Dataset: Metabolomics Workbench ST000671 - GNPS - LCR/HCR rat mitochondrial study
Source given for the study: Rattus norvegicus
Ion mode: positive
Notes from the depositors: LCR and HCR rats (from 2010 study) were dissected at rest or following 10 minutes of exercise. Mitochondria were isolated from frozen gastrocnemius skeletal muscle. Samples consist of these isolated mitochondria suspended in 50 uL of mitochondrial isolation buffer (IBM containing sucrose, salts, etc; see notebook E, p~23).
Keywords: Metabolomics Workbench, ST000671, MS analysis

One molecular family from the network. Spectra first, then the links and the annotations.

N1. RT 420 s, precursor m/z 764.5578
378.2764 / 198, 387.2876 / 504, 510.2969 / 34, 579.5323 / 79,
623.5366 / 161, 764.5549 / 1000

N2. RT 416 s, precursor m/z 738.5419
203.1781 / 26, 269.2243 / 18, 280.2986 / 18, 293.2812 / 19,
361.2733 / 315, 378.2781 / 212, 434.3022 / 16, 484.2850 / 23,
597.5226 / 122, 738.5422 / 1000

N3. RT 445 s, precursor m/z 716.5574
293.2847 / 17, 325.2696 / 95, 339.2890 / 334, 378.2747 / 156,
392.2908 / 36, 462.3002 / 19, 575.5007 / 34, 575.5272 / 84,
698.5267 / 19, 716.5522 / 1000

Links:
N1 - N2: 26.0159 (+C2H2)
N1 - N3: 48.0004 (+C4)

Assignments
N1: Likely formula C44H78NO7P ([M+H]+, ion C44H79NO7P+). Class: Glycerophospholipids.
N2: Likely formula C42H76NO7P ([M+H]+, ion C42H77NO7P+).
N3: Tentative: PE O-35:2 (C40H78NO7P, [M+H]+).
